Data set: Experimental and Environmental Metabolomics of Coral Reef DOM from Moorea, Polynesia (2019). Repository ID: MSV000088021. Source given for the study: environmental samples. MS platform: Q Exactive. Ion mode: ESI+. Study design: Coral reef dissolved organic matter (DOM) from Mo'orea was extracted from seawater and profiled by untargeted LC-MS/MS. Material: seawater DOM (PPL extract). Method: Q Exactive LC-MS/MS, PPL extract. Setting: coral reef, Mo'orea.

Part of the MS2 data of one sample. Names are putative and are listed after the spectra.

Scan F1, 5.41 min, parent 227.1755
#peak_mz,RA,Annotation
100.112,9999,C6H14N+
227.176,4736,C12H23N2O2+ (precursor)
209.165,3098,C12H21N2O+ (H2O lost)
Scan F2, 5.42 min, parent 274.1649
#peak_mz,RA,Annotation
100.076,9999,C5H10NO+
192.102,3503,C11H14NO2+ (C2H10O3 lost)
242.139,2617,C12H20NO4+ (CH4O lost)
115.075,2429,C6H11O2+
210.112,1766,C11H16NO3+ (C2H8O2 lost)
111.044,1146,C6H7O2+
164.107,1043,C10H14NO+
214.144,867,C11H20NO3+ (C2H4O2 lost)
274.162,829,C13H24NO5+ (precursor)
132.102,679,C6H14NO2+
Scan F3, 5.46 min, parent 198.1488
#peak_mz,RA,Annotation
170.154,9999,C10H20NO+ (CO lost)
198.149,2114,C11H20NO2+ (precursor)
88.112,1016,C5H14N+
85.065,459,C5H9O+
Scan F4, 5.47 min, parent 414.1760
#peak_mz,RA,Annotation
142.123,9999,
114.091,6230,
269.186,6205,
210.149,4475,C12H20NO2+
100.112,4465,
379.139,4350,C19H23O8+ (H2O + NH3 lost)
256.155,3906,C13H22NO4+
224.128,3830,C12H18NO3+
361.166,3506,
129.091,3354,C7H13O2+
379.177,3261,
96.081,3257,
333.134,3025,C18H21O6+ (CH7NO3 lost)
206.118,2761,C12H16NO2+
Scan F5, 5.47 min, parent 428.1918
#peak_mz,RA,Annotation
393.156,9999,C20H25O8+ (H2O + NH3 lost)
375.145,6996,C20H23O7+ (2 H2O + NH3 lost)
347.150,6113,C19H23O6+ (CH7NO3 lost)
411.167,5278,
333.135,5019,
365.162,4660,
329.140,4306,C19H21O5+ (CH9NO4 lost)
315.124,4279,C18H19O5+
361.130,3979,C19H21O7+ (CH9NO2 lost)
287.129,3877,C17H19O4+
301.145,3430,
379.141,3252,
375.183,3049,
269.119,2971,

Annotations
F1 (227.1755): Composition C12H23N2O2+; not identified further. (p = 1.00)
F2 (274.1649): Ion C13H24NO5+, likely [M+H]+ of C13H23NO5; structure open. Class: Fatty Acyls.
F3 (198.1488): Composition C11H20NO2+; not identified further.
F4 (414.1760): Composition C19H28NO9+; not identified further.
F5 (428.1918): Composition C20H30NO9+; not identified further.
